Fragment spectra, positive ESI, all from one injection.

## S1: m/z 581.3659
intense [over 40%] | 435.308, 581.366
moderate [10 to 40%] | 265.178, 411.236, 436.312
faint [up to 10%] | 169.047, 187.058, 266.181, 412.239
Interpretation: Likely formula C30H54O9 ([M+Na]+, ion C30H54NaO9+). Observed at 493 s.
Fragment ions: 581.366 C30H54NaO9+ (precursor); 435.308 C24H44NaO5+; 411.236 C20H36NaO7+; 265.178 C14H26NaO3+
Structure candidates for C30H54O9 [M+Na]+, most likely first: CCCCCCC=CCCCC(CC(=O)OC(CCCCCCC)CC(=O)O)OC1OC(C)C(O)C(O)C1O, p=24%; none of these, p=76%

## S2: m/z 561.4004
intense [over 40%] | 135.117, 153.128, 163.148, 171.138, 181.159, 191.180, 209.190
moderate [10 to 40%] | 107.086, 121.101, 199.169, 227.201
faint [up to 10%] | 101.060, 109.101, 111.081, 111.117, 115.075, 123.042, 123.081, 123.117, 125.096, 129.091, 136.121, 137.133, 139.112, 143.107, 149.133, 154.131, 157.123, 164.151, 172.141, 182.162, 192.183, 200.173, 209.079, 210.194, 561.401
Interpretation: The ion is C30H57O9+. Another ion of the same compound would help confirm this. Observed at 507 s.
Fragment ions: 561.401 C30H57O9+ (precursor); 227.201 C14H27O2+; 209.190 C14H25O+; 199.169 C12H23O2+; 191.180 C14H23+; 181.159 C12H21O+; 171.138 C10H19O2+; 163.148 C12H19+; 153.128 C10H17O+; 149.133 C11H17+; 143.107 C8H15O2+; 139.112 C9H15O+; 135.117 C10H15+; 125.096 C8H13O+; 123.117 C9H15+; 121.101 C9H13+; 115.075 C6H11O2+; 111.117 C8H15+; 111.081 C7H11O+; 109.101 C8H13+; 107.086 C8H11+

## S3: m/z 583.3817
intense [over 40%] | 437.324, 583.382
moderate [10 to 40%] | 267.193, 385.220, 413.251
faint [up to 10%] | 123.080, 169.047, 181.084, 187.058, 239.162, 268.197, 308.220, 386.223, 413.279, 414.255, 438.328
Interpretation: Likely formula C30H56O9 ([M+Na]+, ion C30H56NaO9+). Observed at 508 s.
Fragment ions: 583.382 C30H56NaO9+ (precursor); 437.324 C24H46NaO5+; 413.251 C20H38NaO7+; 385.220 C18H34NaO7+; 267.193 C14H28NaO3+; 239.162 C12H24NaO3+; 169.047 C6H10NaO4+
Structure candidates for C30H56O9 [M+Na]+, most likely first: CCCCCCCCCCCC(CC(=O)OC(CCCCCCC)CC(=O)O)OC1OC(C)C(O)C(O)C1O, p=14%; CCCCCCCCCC(CC(=O)O)OC(=O)CC(CCCCCCCCC)OC1OC(C)C(O)C(O)C1O, p=13%; CCCCCCCCCCCC(CC(=O)O)OC(=O)CC(CCCCCCC)OC1OC(C)C(O)C(O)C1O (in silico), p=3%; none of these, p=70%

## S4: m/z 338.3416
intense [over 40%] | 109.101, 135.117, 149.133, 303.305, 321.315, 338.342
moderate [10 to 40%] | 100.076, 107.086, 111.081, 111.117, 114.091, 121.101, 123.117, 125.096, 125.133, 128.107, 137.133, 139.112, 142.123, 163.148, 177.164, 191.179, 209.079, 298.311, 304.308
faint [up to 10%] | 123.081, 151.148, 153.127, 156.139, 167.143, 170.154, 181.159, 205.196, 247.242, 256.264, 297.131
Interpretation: The ion is C22H44NO+. May be an in-source fragment. Observed at 511 s.
Fragment ions: 338.342 C22H44NO+ (precursor); 321.315 C22H41O+ (NH3 lost); 303.305 C22H39+ (H2O + NH3 lost); 298.311 C19H40NO+ (C3H4 lost); 256.264 C16H34NO+ (C6H10 lost); 181.159 C12H21O+; 177.164 C13H21+; 170.154 C10H20NO+; 167.143 C11H19O+; 163.148 C12H19+; 156.139 C9H18NO+; 153.127 C10H17O+; 151.148 C11H19+; 149.133 C11H17+; 142.123 C8H16NO+; 139.112 C9H15O+; 137.133 C10H17+; 135.117 C10H15+; 128.107 C7H14NO+; 125.133 C9H17+; 125.096 C8H13O+; 123.117 C9H15+; 123.081 C8H11O+; 121.101 C9H13+; 114.091 C6H12NO+; 111.117 C8H15+; 111.081 C7H11O+; 109.101 C8H13+; 107.086 C8H11+; 100.076 C5H10NO+

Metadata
Species: Pseudomonas sp. OV184
Mass spectrometer: Q Exactive
Preparation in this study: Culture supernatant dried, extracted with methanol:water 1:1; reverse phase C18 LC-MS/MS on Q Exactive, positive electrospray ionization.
Sample metadata: method: C18 reverse phase, positive mode, Q Exactive; material: culture supernatant; medium: R2A; extract: methanol-water (1:1); strain: Pseudomonas sp. OV184
Data set: Populus trees 153 microbial isolates
MassIVE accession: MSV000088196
